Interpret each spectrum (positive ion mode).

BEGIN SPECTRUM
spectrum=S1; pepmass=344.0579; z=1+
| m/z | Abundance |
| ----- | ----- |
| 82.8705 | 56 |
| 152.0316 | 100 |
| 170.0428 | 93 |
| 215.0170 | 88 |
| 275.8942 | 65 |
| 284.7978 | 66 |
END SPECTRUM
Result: Likely formula C11H15NO10 ([M+Na]+, ion C11H15NNaO10+). Estimated probability 0.90. RT = 12.7 min Collision energy 35.
Peak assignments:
  m/z 215.0170 C6H8NaO7+ (loss of C5H7NO3)
  m/z 170.0428 C5H9NNaO4+ (loss of C6H6O6)
  m/z 152.0316 C5H7NNaO3+ (loss of C6H8O7)
Chance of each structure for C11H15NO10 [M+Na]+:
  O=C(O)CCC(NC(=O)CC(O)(CC(=O)O)C(=O)O)C(=O)O 0.16
  O=C(O)CCC(NC(=O)C(O)(CC(=O)O)CC(=O)O)C(=O)O 0.05
  NC(CCC(=O)OC(CC(=O)O)(CC(=O)O)C(=O)O)C(=O)O 0.05
  NC(CCC(=O)O)C(=O)OC(CC(=O)O)(CC(=O)O)C(=O)O 0.04
  other 0.70

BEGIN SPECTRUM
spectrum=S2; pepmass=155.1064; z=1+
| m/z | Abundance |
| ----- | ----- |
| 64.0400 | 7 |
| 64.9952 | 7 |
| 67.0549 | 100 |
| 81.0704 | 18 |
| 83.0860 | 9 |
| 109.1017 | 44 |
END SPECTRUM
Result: Likely formula C9H14O2 ([M+H]+, ion C9H15O2+). Estimated probability 0.90. RT = 14.3 min Collision energy 35.
Peak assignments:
  m/z 109.1017 C8H13+ (loss of CH2O2)
  m/z 83.0860 C6H11+ (loss of C3H4O2)
  m/z 81.0704 C6H9+ (loss of C3H6O2)
  m/z 67.0549 C5H7+ (loss of C4H8O2)

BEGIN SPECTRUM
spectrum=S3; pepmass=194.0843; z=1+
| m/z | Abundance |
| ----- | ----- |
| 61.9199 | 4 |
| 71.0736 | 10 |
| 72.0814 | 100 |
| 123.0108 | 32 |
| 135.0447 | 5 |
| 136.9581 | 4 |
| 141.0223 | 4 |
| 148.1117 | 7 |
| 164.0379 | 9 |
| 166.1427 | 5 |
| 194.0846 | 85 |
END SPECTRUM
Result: Tentative composition C7H16NO3S+. Estimated probability 0.77. RT = 16.2 min Collision energy 35.
Peak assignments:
  m/z 194.0846 C7H16NO3S+ (precursor)
  m/z 164.0379 C5H10NO3S+ (loss of C2H6)
  m/z 123.0108 C3H7O3S+ (loss of C4H9N)
  m/z 72.0814 C4H10N+ (loss of C3H6O3S)

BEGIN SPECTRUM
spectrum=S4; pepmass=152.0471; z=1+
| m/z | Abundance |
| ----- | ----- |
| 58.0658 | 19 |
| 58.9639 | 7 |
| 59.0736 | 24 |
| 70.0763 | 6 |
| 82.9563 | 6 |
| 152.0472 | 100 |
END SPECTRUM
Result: Not annotated. RT = 16.0 min Collision energy 35.

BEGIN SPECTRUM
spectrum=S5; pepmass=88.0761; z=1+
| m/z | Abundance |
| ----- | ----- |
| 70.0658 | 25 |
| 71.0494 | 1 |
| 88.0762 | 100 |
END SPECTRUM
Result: Likely formula C4H9NO ([M+H]+, ion C4H10NO+). Estimated probability 0.94. RT = 12.5 min Collision energy 35.
Peak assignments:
  m/z 88.0762 C4H10NO+ (precursor)
  m/z 70.0658 C4H8N+ (loss of H2O)
Chance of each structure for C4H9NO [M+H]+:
  3-iminobutan-2-ol, CC(=N)C(C)O 0.13
  4-iminobutan-2-ol, CC(O)CC=N 0.08
  4-iminobutan-1-ol, N=CCCCO 0.05
  other 0.74

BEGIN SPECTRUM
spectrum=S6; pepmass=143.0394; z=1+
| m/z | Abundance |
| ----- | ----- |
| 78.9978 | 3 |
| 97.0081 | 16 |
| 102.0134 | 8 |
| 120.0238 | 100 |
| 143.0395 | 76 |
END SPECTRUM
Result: Unknown. RT = 20.1 min Collision energy 35.

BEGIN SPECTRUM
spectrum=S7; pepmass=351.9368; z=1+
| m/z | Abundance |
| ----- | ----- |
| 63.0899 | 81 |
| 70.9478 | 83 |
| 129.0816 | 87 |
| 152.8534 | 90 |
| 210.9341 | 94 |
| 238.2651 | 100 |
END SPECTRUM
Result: Unassigned. RT = 20.3 min Collision energy 35.

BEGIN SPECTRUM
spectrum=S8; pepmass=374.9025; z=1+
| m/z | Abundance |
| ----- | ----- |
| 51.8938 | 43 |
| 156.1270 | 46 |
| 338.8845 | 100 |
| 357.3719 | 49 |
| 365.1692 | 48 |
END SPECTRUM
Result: Unknown. RT = 19.0 min Collision energy 35.

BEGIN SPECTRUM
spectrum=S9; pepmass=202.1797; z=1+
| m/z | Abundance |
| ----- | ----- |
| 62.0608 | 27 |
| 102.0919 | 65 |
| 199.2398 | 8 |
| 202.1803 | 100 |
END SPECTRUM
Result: Composition C11H24NO2+; not identified further. Estimated probability 0.98. RT = 16.0 min Collision energy 35.
Peak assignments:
  m/z 202.1803 C11H24NO2+ (precursor)
  m/z 102.0919 C5H12NO+ (loss of C6H12O)
  m/z 62.0608 C2H8NO+ (loss of C9H16O)
Chance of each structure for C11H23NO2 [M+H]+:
  4-Hydroxy-1-(2-hydroxyethyl)-2,2,6,6-tetramethylpiperidine, CC1(C)CC(O)CC(C)(C)N1CCO 0.46
  other 0.54

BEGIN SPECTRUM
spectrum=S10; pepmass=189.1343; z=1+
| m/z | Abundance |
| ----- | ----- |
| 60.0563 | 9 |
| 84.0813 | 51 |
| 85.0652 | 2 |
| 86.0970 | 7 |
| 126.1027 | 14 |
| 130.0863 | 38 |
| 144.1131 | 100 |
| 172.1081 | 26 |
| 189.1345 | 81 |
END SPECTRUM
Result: Homoarginine, C7H16N4O2, [M+H]+, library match (level 2). SMILES N=C(N)NCCCCC(N)C(=O)O No standard was run, so an isomer is possible. RT = 12.9 min Collision energy 35.
Peak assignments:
  m/z 189.1345 C7H17N4O2+ (precursor)
  m/z 172.1081 C7H14N3O2+ (loss of NH3)
  m/z 144.1131 C6H14N3O+ (loss of CH3NO)
  m/z 130.0863 C6H12NO2+ from *CCCCC(N)C(=O)O
  m/z 126.1027 C6H12N3+ (loss of CH5NO2)
  m/z 86.0970 C5H12N+ (loss of C2H5N3O2)
  m/z 85.0652 C5H9O+ (loss of C2H8N4O)
  m/z 84.0813 C5H10N+ (loss of C2H7N3O2)

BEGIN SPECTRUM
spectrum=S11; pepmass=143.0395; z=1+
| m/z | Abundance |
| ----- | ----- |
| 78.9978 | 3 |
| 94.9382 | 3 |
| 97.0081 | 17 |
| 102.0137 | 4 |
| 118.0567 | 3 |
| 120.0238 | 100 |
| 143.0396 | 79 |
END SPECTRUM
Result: Not annotated. RT = 19.3 min Collision energy 35.

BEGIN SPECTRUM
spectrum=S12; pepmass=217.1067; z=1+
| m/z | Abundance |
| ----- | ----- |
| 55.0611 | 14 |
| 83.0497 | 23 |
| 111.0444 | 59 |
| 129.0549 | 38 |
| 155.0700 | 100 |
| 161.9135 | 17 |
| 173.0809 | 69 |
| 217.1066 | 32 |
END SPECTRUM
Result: Likely formula C10H16O5 ([M+H]+, ion C10H17O5+). Estimated probability 0.80. RT = 13.7 min Collision energy 35.
Peak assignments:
  m/z 217.1066 C10H17O5+ (precursor)
  m/z 173.0809 C8H13O4+ (loss of C2H4O)
  m/z 155.0700 C8H11O3+ (loss of C2H6O2)
  m/z 129.0549 C6H9O3+ (loss of C4H8O2)
  m/z 111.0444 C6H7O2+ (loss of C4H10O3)
  m/z 83.0497 C5H7O+ (loss of C5H10O4)
Chance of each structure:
  Lactone G (AA-DEG), O=C1CCCCC(=O)OCCOCCO1 as [M+H]+ 0.30
  bis(2-hydroxyethyl) hexanedioate, O=C(CCCCC(=O)OCCO)OCCO as [M+H-H2O]+ 0.17
  other 0.53

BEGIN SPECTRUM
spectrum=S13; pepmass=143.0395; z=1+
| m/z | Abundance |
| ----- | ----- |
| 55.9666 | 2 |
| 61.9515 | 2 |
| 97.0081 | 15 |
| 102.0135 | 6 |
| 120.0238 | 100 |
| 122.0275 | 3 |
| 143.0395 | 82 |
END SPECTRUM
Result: Not annotated. RT = 18.9 min Collision energy 35.

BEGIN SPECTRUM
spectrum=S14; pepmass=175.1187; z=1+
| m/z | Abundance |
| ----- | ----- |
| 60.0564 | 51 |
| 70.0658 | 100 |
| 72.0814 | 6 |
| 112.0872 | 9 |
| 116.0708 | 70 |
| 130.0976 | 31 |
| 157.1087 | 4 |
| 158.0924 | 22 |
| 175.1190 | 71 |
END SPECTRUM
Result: Putatively Arginine (C6H14N4O2, [M+H]+): NC(N)=NCCCC(N)C(=O)O. RT = 12.7 min Collision energy 35.
Peak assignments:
  m/z 175.1190 C6H15N4O2+ (precursor)
  m/z 158.0924 C6H12N3O2+ (loss of NH3)
  m/z 157.1087 C6H13N4O+ (loss of H2O)
  m/z 130.0976 C5H12N3O+ (loss of CH3NO)
  m/z 116.0708 C5H10NO2+ from *CCCC(N)C(=O)O
  m/z 112.0872 C5H10N3+ (loss of CH5NO2)
  m/z 72.0814 C4H10N+ (loss of C2H5N3O2)
  m/z 70.0658 C4H8N+ (loss of C2H7N3O2)

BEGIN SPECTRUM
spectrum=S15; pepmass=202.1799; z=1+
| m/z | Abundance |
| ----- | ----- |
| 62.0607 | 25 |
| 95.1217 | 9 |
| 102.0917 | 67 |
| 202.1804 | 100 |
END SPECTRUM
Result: Composition C11H24NO2+; not identified further. Estimated probability 0.98. RT = 16.4 min Collision energy 35.
Peak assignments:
  m/z 202.1804 C11H24NO2+ (precursor)
  m/z 102.0917 C5H12NO+ (loss of C6H12O)
  m/z 62.0607 C2H8NO+ (loss of C9H16O)
Chance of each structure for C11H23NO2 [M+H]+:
  4-Hydroxy-1-(2-hydroxyethyl)-2,2,6,6-tetramethylpiperidine, CC1(C)CC(O)CC(C)(C)N1CCO 0.46
  other 0.54

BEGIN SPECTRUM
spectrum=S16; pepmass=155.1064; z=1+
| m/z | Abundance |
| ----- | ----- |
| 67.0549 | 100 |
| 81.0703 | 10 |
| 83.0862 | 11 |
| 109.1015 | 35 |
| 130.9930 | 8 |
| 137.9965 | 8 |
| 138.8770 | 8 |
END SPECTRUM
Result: Composition C9H15O2+; not identified further. Estimated probability 1.00. RT = 13.8 min Collision energy 35.
Peak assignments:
  m/z 109.1015 C8H13+ (loss of CH2O2)
  m/z 83.0862 C6H11+ (loss of C3H4O2)
  m/z 81.0703 C6H9+ (loss of C3H6O2)
  m/z 67.0549 C5H7+ (loss of C4H8O2)

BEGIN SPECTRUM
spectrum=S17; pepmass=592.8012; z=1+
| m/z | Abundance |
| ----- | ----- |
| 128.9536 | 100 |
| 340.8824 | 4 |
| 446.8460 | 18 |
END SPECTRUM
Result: No confident match or formula. RT = 15.4 min Collision energy 35.

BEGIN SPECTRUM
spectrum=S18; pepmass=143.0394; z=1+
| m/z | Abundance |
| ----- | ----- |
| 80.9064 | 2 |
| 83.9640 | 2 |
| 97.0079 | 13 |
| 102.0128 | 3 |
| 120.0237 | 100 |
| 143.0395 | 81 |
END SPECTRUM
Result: No confident match or formula. RT = 19.7 min Collision energy 35.

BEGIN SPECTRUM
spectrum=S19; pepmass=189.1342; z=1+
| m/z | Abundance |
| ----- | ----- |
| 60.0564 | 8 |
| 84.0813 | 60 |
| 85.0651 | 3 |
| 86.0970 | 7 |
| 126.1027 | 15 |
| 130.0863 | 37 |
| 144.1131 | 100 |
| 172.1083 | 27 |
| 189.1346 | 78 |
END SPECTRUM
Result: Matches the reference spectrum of Homoarginine. Formula C7H16N4O2, ion [M+H]+, structure C(CCNC(=N)N)CC(N)C(=O)O. RT = 12.5 min Collision energy 35.
Peak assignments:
  m/z 189.1346 C7H17N4O2+ (precursor)
  m/z 172.1083 C7H14N3O2+ (loss of NH3)
  m/z 144.1131 C6H14N3O+ (loss of CH3NO)
  m/z 130.0863 C6H12NO2+ from *CCCCC(N)C(=O)O
  m/z 126.1027 C6H12N3+ (loss of CH5NO2)
  m/z 86.0970 C5H12N+ (loss of C2H5N3O2)
  m/z 85.0651 C5H9O+ (loss of C2H8N4O)
  m/z 84.0813 C5H10N+ (loss of C2H7N3O2)

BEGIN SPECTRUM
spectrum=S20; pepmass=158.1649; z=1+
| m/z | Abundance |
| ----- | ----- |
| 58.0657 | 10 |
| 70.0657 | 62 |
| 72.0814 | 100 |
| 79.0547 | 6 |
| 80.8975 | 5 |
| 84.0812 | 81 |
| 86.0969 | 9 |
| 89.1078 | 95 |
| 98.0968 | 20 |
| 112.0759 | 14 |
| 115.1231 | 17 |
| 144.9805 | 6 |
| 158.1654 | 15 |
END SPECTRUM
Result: Likely formula C8H19N3 ([M+H]+, ion C8H20N3+). Estimated probability 0.96. RT = 14.2 min Collision energy 35.
Peak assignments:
  m/z 158.1654 C8H20N3+ (precursor)
  m/z 115.1231 C6H15N2+ (loss of C2H5N)
  m/z 98.0968 C6H12N+ (loss of C2H8N2)
  m/z 89.1078 C4H13N2+ (loss of C4H7N)
  m/z 86.0969 C5H12N+ (loss of C3H8N2)
  m/z 84.0812 C5H10N+ (loss of C3H10N2)
  m/z 79.0547 C6H7+ (loss of C2H13N3)
  m/z 72.0814 C4H10N+ (loss of C4H10N2)
  m/z 70.0657 C4H8N+ (loss of C4H12N2)
  m/z 58.0657 C3H8N+ (loss of C5H12N2)
Chance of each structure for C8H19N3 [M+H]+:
  NCC=CCNCCCCN (in silico) 0.15
  CNCCCNCC=CCN (in silico) 0.03
  other 0.82

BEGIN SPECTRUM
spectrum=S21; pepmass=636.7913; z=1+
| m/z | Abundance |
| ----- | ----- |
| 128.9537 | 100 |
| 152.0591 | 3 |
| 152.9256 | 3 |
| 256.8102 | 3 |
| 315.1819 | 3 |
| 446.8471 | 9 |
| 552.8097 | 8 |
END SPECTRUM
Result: Unassigned. RT = 15.5 min Collision energy 35.

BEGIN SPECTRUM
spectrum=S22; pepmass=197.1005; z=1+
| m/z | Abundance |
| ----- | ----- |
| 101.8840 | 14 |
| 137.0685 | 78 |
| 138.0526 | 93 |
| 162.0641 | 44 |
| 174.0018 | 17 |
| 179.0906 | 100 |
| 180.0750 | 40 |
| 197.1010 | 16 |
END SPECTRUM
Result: Putatively Arginine (C6H14N4O2, [M+Na]+): NC(N)=NCCCC(N)C(=O)O. RT = 12.3 min Collision energy 35.
Peak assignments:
  m/z 197.1010 C6H14N4NaO2+ (precursor)
  m/z 180.0750 C6H11N3NaO2+ (loss of NH3)
  m/z 179.0906 C6H12N4NaO+ (loss of H2O)
  m/z 138.0526 C5H9NNaO2+ (loss of CH5N3)
  m/z 137.0685 C5H10N2NaO+ (loss of CH4N2O)

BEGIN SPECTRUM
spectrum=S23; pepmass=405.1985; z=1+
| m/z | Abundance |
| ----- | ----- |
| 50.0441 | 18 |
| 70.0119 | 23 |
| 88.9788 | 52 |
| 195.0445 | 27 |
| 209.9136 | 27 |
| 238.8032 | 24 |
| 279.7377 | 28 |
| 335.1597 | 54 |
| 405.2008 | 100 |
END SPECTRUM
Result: No confident match or formula. RT = 17.5 min Collision energy 35.

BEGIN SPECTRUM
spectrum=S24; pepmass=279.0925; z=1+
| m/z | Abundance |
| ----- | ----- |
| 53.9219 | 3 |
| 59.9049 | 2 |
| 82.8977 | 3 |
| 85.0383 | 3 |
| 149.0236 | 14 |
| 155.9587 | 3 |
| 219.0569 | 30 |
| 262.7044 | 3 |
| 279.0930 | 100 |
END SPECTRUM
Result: Not annotated. RT = 14.7 min Collision energy 35.

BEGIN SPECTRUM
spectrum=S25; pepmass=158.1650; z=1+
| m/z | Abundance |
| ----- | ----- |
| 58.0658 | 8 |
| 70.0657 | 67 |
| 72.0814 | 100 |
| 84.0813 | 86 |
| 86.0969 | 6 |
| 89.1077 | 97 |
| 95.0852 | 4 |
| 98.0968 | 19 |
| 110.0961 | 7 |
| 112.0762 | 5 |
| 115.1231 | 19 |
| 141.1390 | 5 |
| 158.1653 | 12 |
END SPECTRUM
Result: Likely formula C8H19N3 ([M+H]+, ion C8H20N3+). Estimated probability 0.96. RT = 14.6 min Collision energy 35.
Peak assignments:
  m/z 158.1653 C8H20N3+ (precursor)
  m/z 141.1390 C8H17N2+ (loss of NH3)
  m/z 115.1231 C6H15N2+ (loss of C2H5N)
  m/z 98.0968 C6H12N+ (loss of C2H8N2)
  m/z 89.1077 C4H13N2+ (loss of C4H7N)
  m/z 86.0969 C5H12N+ (loss of C3H8N2)
  m/z 84.0813 C5H10N+ (loss of C3H10N2)
  m/z 72.0814 C4H10N+ (loss of C4H10N2)
  m/z 70.0657 C4H8N+ (loss of C4H12N2)
  m/z 58.0658 C3H8N+ (loss of C5H12N2)
Chance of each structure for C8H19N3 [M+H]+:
  NCC=CCNCCCCN (in silico) 0.15
  CNCCCNCC=CCN (in silico) 0.03
  other 0.82

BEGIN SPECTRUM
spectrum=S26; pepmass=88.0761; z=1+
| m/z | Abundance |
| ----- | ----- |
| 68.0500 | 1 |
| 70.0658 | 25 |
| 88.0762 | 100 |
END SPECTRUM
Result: Likely formula C4H9NO ([M+H]+, ion C4H10NO+). Estimated probability 0.97. RT = 17.1 min Collision energy 35.
Peak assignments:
  m/z 88.0762 C4H10NO+ (precursor)
  m/z 70.0658 C4H8N+ (loss of H2O)
Chance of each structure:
  2-(1-Aziridinyl)ethanol, OCCN1CC1 as [M+H]+ 0.09
  Morpholine, C1COCCN1 as [M+H]+ 0.06
  Diethanolamine, OCCNCCO as [M+H-H2O]+ 0.05
  pyrrolidin-3-ol, OC1CCNC1 as [M+H]+ 0.04
  other 0.76

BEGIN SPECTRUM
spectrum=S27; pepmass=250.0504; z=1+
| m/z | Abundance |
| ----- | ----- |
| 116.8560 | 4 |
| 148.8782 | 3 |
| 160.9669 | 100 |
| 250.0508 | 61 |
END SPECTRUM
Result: Composition C7H17KNO4S+; not identified further. This ion alone may not settle the call. Estimated probability 0.97. RT = 16.1 min Collision energy 35.
Peak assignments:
  m/z 250.0508 C7H17KNO4S+ (precursor)
  m/z 160.9669 C3H6KO3S+ (loss of C4H11NO)

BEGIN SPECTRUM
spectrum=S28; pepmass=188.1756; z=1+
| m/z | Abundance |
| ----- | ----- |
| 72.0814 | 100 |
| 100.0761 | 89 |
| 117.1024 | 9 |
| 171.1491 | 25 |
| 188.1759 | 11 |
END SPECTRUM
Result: Level 2: N1-Acetylspermidine | C9H21N3O | [M+H]+ | N(CCCCN)CCCNC(C)=O. RT = 19.3 min Collision energy 35.
Peak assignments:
  m/z 188.1759 C9H22N3O+ (precursor)
  m/z 171.1491 C9H19N2O+ (loss of NH3)
  m/z 117.1024 C5H13N2O+ from *NCCCNC(C)=O
  m/z 100.0761 C5H10NO+ from *CCCNC(C)=O
  m/z 72.0814 C4H10N+ from *CCCCN

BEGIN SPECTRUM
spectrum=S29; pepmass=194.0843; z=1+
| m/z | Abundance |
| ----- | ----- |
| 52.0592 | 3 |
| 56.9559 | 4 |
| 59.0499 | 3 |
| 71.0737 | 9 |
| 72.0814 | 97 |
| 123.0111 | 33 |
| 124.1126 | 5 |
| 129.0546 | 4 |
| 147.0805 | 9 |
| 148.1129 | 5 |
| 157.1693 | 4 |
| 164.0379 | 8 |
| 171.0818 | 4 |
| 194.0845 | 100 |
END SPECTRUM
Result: Tentative composition C7H16NO3S+. Estimated probability 0.77. RT = 17.0 min Collision energy 35.
Peak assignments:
  m/z 194.0845 C7H16NO3S+ (precursor)
  m/z 164.0379 C5H10NO3S+ (loss of C2H6)
  m/z 123.0111 C3H7O3S+ (loss of C4H9N)
  m/z 72.0814 C4H10N+ (loss of C3H6O3S)

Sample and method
Source: Mus musculus
Acquired on: Thermo Q Exactive Orbitrap
Study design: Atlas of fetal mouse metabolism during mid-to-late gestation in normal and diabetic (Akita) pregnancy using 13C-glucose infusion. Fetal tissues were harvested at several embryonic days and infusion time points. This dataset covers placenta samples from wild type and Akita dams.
Material: placenta
Genotype: wild type
Method: HILIC, polarity switching, 13C-glucose tracing
Sample: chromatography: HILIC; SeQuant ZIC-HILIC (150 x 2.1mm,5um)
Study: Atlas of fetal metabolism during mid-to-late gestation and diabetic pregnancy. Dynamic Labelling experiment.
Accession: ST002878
